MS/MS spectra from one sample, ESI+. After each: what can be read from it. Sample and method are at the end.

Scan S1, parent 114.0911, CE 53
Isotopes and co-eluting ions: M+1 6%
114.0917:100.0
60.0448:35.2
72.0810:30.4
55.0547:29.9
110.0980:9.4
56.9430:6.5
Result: Composition C6H12NO+; not identified further. (p = 0.99). Eluted at 74 s.
Peak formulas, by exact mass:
  55.0547 C4H7+ (C2H5NO lost)
  60.0448 C2H6NO+ (C4H6 lost)
  72.0810 C4H10N+ (C2H2O lost)
  114.0917 C6H12NO+ precursor
Possible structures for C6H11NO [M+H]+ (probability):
  N-acetylpyrrolidine, CC(=O)N1CCCC1 (0.06)
  N-but-3-en-2-ylacetamide, C=CC(C)NC(C)=O (0.03)
  4,4-dimethyl-2-methylidene-1,3-oxazolidine, C=C1NC(C)(C)CO1 (0.03)
  N-(2-methylprop-2-enyl)acetamide, C=C(C)CNC(C)=O (0.03)
  not listed (0.85)

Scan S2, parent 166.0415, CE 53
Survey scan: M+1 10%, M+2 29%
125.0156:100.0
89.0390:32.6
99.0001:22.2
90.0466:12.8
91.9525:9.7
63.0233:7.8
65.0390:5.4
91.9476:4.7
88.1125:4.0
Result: Composition C9H9ClN+; not identified further. (p = 0.99). Eluted at 154 s.
Peak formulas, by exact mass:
  63.0233 C5H3+
  65.0390 C5H5+
  89.0390 C7H5+ (C2H4ClN lost)
  90.0466 C7H6+•
  99.0001 C5H4Cl+ (C4H5N lost)
  125.0156 C7H6Cl+ (C2H3N lost)

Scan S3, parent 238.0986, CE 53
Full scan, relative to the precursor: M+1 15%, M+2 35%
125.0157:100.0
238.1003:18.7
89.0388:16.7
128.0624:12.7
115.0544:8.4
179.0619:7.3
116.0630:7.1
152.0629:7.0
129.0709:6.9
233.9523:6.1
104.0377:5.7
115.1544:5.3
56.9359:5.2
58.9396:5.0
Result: Composition C13H17ClNO+; not identified further. (p = 1.00). Eluted at 74 s.
Peak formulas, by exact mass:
  89.0388 C7H5+
  115.0544 C9H7+
  125.0157 C7H6Cl+
  128.0624 C10H8+•
  129.0709 C10H9+
  179.0619 C11H12Cl+ (C2H5NO lost)
  238.1003 C13H17ClNO+ precursor

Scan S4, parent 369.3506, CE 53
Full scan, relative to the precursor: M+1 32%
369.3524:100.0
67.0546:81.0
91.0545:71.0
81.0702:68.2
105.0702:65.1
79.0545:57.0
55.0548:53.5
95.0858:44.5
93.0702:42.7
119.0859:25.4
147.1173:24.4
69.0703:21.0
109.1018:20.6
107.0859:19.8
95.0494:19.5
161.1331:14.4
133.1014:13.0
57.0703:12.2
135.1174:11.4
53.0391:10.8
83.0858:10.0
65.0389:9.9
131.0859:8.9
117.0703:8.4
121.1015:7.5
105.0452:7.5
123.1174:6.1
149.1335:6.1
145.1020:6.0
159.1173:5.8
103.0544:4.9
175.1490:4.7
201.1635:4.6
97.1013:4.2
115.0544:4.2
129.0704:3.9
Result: Composition C27H45+; not identified further. (p = 0.98). Eluted at 50 s.
Peak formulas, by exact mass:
  53.0391 C4H5+
  55.0548 C4H7+
  57.0703 C4H9+
  65.0389 C5H5+
  67.0546 C5H7+
  69.0703 C5H9+
  79.0545 C6H7+
  81.0702 C6H9+
  83.0858 C6H11+
  91.0545 C7H7+
  93.0702 C7H9+
  95.0858 C7H11+
  97.1013 C7H13+
  103.0544 C8H7+
  105.0702 C8H9+
  107.0859 C8H11+
  109.1018 C8H13+
  115.0544 C9H7+
  117.0703 C9H9+
  119.0859 C9H11+
  121.1015 C9H13+
  123.1174 C9H15+
  129.0704 C10H9+
  131.0859 C10H11+
  133.1014 C10H13+
  135.1174 C10H15+
  145.1020 C11H13+
  147.1173 C11H15+
  149.1335 C11H17+
  159.1173 C12H15+
  161.1331 C12H17+
  175.1490 C13H19+
  369.3524 C27H45+ precursor

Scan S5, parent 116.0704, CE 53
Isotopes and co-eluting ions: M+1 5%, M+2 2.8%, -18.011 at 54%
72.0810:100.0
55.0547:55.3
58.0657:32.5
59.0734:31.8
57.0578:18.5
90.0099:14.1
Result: Composition C5H10NO2+; not identified further. (p = 1.00). Eluted at 28 s.
Peak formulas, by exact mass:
  55.0547 C4H7+ (CH3NO2 lost)
  58.0657 C3H8N+ (C2H2O2 lost)
  72.0810 C4H10N+ (CO2 lost)

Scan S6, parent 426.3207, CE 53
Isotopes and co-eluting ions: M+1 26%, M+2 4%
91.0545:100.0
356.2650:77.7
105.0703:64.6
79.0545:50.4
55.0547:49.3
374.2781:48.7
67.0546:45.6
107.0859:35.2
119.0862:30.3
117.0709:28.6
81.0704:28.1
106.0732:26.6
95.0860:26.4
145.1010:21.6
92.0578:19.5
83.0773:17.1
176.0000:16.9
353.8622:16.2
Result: Composition C24H44NO5+; not identified further. (p = 0.99). Eluted at 98 s.
Peak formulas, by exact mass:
  55.0547 C4H7+
  67.0546 C5H7+
  79.0545 C6H7+
  81.0704 C6H9+
  91.0545 C7H7+
  95.0860 C7H11+
  105.0703 C8H9+
  107.0859 C8H11+
  117.0709 C9H9+
  119.0862 C9H11+
  145.1010 C11H13+

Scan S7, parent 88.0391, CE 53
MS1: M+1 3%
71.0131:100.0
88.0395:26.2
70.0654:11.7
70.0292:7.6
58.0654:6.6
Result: Composition C3H6NO2+; not identified further. (p = 1.00). Eluted at 74 s.
Peak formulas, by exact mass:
  70.0292 C3H4NO+ (H2O lost)
  71.0131 C3H3O2+ (NH3 lost)
  88.0395 C3H6NO2+ precursor

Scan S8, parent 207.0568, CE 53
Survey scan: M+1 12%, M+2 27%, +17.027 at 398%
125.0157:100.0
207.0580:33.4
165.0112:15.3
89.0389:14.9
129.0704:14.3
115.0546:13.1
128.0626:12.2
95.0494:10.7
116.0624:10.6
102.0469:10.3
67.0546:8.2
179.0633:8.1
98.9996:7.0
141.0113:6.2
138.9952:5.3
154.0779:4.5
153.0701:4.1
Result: Composition C12H12ClO+; not identified further. (p = 0.99). Eluted at 150 s.
Peak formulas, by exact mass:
  67.0546 C5H7+
  89.0389 C7H5+
  95.0494 C6H7O+
  98.9996 C5H4Cl+
  102.0469 C8H6+•
  115.0546 C9H7+ (C3H5ClO lost)
  116.0624 C9H8+•
  125.0157 C7H6Cl+ (C5H6O lost)
  128.0626 C10H8+•
  129.0704 C10H9+ (C2H3ClO lost)
  138.9952 C7H4ClO+ (C5H8 lost)
  141.0113 C7H6ClO+ (C5H6 lost)
  153.0701 C12H9+ (H3ClO lost)
  165.0112 C9H6ClO+ (C3H6 lost)
  179.0633 C11H12Cl+ (CO lost)
  207.0580 C12H12ClO+ precursor

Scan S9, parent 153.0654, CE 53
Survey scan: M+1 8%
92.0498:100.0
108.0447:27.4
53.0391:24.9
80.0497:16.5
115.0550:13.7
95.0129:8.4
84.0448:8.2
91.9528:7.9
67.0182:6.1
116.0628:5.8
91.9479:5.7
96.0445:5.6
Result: Level 3: C7H8N2O2 | [M+H]+ | Cn1ccc(=O)c(C(=N)O)c1 or isomer. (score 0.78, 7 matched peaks). Eluted at 124 s.
Peak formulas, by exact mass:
  53.0391 C4H5+
  67.0182 C4H3O+ (C3H6N2O lost)
  80.0497 C5H6N+ (C2H3NO2 lost)
  84.0448 C4H6NO+ (C3H3NO lost)
  92.0498 C6H6N+ (CH3NO2 lost)
  95.0129 C5H3O2+ (C2H6N2 lost)
  108.0447 C6H6NO+ (CH3NO lost)

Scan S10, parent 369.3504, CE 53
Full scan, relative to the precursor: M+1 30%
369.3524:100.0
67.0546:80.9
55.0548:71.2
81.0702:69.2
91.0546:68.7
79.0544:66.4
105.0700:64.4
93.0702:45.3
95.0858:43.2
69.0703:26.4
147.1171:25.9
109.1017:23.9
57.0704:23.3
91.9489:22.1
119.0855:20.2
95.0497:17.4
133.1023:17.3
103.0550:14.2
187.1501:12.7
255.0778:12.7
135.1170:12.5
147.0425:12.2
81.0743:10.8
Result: Composition C27H45+; not identified further. (p = 0.98). Eluted at 74 s.
Peak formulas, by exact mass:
  55.0548 C4H7+
  57.0704 C4H9+
  67.0546 C5H7+
  69.0703 C5H9+
  79.0544 C6H7+
  81.0702 C6H9+
  91.0546 C7H7+
  93.0702 C7H9+
  95.0858 C7H11+
  103.0550 C8H7+
  105.0700 C8H9+
  109.1017 C8H13+
  119.0855 C9H11+
  133.1023 C10H13+
  135.1170 C10H15+
  147.1171 C11H15+
  369.3524 C27H45+ precursor

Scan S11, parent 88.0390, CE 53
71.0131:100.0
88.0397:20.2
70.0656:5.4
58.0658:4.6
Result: Composition C3H6NO2+; not identified further. (p = 1.00). Eluted at 128 s.
Peak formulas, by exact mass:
  71.0131 C3H3O2+ (NH3 lost)
  88.0397 C3H6NO2+ precursor

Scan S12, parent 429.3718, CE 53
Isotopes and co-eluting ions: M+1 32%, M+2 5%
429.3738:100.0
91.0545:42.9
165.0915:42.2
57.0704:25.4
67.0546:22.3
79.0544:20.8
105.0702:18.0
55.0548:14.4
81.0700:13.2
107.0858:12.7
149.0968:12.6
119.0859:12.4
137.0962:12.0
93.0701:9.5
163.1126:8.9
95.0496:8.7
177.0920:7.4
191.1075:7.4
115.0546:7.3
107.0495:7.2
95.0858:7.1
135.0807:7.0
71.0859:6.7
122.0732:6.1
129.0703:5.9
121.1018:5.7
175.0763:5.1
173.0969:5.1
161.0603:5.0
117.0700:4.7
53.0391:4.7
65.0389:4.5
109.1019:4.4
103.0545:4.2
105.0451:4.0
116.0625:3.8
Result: Composition C29H49O2+; not identified further. (p = 0.97). Eluted at 67 s.
Peak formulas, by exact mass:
  53.0391 C4H5+
  55.0548 C4H7+
  57.0704 C4H9+
  65.0389 C5H5+
  67.0546 C5H7+
  71.0859 C5H11+
  79.0544 C6H7+
  81.0700 C6H9+
  91.0545 C7H7+
  93.0701 C7H9+
  95.0496 C6H7O+
  95.0858 C7H11+
  103.0545 C8H7+
  105.0702 C8H9+
  107.0495 C7H7O+
  107.0858 C8H11+
  109.1019 C8H13+
  115.0546 C9H7+
  117.0700 C9H9+
  119.0859 C9H11+
  121.1018 C9H13+
  122.0732 C8H10O+•
  129.0703 C10H9+
  135.0807 C9H11O+
  137.0962 C9H13O+
  149.0968 C10H13O+
  161.0603 C10H9O2+
  163.1126 C11H15O+
  165.0915 C10H13O2+
  173.0969 C12H13O+
  175.0763 C11H11O2+
  177.0920 C11H13O2+
  191.1075 C12H15O2+
  429.3738 C29H49O2+ precursor

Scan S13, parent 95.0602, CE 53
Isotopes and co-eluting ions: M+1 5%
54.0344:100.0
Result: Composition C5H7N2+; not identified further. (p = 0.98). Eluted at 120 s.
Peak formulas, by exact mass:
  54.0344 C3H4N+ (C2H3N lost)

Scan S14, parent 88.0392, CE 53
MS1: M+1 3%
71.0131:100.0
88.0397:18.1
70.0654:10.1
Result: Composition C3H6NO2+; not identified further. (p = 1.00). Eluted at 47 s.
Peak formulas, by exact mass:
  71.0131 C3H3O2+ (NH3 lost)
  88.0397 C3H6NO2+ precursor

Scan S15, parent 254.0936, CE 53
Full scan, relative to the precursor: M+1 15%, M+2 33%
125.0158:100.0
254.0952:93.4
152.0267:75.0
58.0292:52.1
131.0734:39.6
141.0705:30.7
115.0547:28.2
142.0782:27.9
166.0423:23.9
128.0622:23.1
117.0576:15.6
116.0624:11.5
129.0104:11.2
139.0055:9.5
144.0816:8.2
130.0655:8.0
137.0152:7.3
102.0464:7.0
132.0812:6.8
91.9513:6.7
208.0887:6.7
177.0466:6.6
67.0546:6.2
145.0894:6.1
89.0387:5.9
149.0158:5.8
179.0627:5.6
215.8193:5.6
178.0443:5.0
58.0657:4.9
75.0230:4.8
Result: C13H17ClNO2+; most likely C13H16ClNO2 as [M+H]+. No structure assigned. (p = 0.94). Eluted at 157 s.
Peak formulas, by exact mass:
  58.0292 C2H4NO+
  58.0657 C3H8N+
  67.0546 C5H7+
  89.0387 C7H5+
  115.0547 C9H7+
  116.0624 C9H8+•
  117.0576 C8H7N+•
  125.0158 C7H6Cl+
  128.0622 C10H8+•
  129.0104 C6H6ClO+
  130.0655 C9H8N+
  131.0734 C9H9N+•
  132.0812 C9H10N+
  137.0152 C8H6Cl+
  141.0705 C11H9+
  142.0782 C11H10+•
  149.0158 C9H6Cl+
  152.0267 C8H7ClN+
  166.0423 C9H9ClN+ (C4H8O2 lost)
  177.0466 C11H10Cl+ (C2H7NO2 lost)
  179.0627 C11H12Cl+ (C2H5NO2 lost)
  208.0887 C12H15ClN+ (CH2O2 lost)
  254.0952 C13H17ClNO2+ precursor
Possible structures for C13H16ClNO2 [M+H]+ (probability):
  Cyclohexanone, 2-(2-chlorophenyl)-6-hydroxy-2-(methylamino), CNC1(c2ccccc2Cl)CCCC(O)C1=O (0.10)
  not listed (0.90)

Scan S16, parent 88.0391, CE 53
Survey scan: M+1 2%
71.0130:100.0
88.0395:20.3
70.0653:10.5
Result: Composition C3H6NO2+; not identified further. (p = 1.00). Eluted at 150 s.
Peak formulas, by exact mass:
  71.0130 C3H3O2+ (NH3 lost)
  88.0395 C3H6NO2+ precursor

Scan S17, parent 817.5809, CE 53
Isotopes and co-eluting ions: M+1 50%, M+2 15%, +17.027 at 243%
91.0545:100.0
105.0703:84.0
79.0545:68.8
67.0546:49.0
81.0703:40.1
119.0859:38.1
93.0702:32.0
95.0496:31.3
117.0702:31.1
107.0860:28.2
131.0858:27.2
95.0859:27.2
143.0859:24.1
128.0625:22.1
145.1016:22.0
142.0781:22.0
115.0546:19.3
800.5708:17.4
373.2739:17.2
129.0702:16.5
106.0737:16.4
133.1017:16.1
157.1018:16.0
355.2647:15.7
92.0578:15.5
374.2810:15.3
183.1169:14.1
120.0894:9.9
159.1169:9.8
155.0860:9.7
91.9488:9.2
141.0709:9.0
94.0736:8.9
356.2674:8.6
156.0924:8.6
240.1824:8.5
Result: Composition C48H81O10+; not identified further. (p = 0.95). Eluted at 97 s.
Peak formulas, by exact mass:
  67.0546 C5H7+
  79.0545 C6H7+
  81.0703 C6H9+
  91.0545 C7H7+
  93.0702 C7H9+
  95.0496 C6H7O+
  95.0859 C7H11+
  105.0703 C8H9+
  107.0860 C8H11+
  115.0546 C9H7+
  117.0702 C9H9+
  119.0859 C9H11+
  128.0625 C10H8+•
  129.0702 C10H9+
  131.0858 C10H11+
  133.1017 C10H13+
  141.0709 C11H9+
  142.0781 C11H10+•
  143.0859 C11H11+
  145.1016 C11H13+
  155.0860 C12H11+
  157.1018 C12H13+
  159.1169 C12H15+
  183.1169 C14H15+
  355.2647 C24H35O2+
  373.2739 C24H37O3+
Possible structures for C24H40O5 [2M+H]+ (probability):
  cholic acid, CC(CCC(=O)O)C1CCC2C3C(O)CC4CC(O)CCC4(C)C3CC(O)C12C (0.17)
  1,3,12-Trihydroxycholan-24-oic acid, CC(CCC(=O)O)C1CCC2C3CCC4CC(O)CC(O)C4(C)C3CC(O)C12C (0.11)
  6a,12a-Dihydroxylithocholic acid, CC(CCC(=O)O)C1CCC2C3CC(O)C4CC(O)CCC4(C)C3CC(O)C12C (0.08)
  Cygnocholic acid, CC(CCC(=O)O)C1CC(O)C2C3C(O)CC4CC(O)CCC4(C)C3CCC12C (0.07)
  1beta,3alpha,7alpha-Trihydroxy-5beta-cholan-24-oic Acid, CC(CCC(=O)O)C1CCC2C3C(O)CC4CC(O)CC(O)C4(C)C3CCC12C (0.07)
  not listed (0.50)

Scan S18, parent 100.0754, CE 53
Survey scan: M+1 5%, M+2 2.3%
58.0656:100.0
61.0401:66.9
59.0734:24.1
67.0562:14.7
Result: Composition C5H10NO+; not identified further. (p = 0.99). Eluted at 14 s.
Peak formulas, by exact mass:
  58.0656 C3H8N+ (C2H2O lost)

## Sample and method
Organism: Rattus norvegicus
Instrument: Thermo Q Exactive Orbitrap
Time: 3 weeks treatment
Treatment: fluoxetine
Dose: 15 mg/kg/day
Health: control (group housed)
Material: serum
Sample: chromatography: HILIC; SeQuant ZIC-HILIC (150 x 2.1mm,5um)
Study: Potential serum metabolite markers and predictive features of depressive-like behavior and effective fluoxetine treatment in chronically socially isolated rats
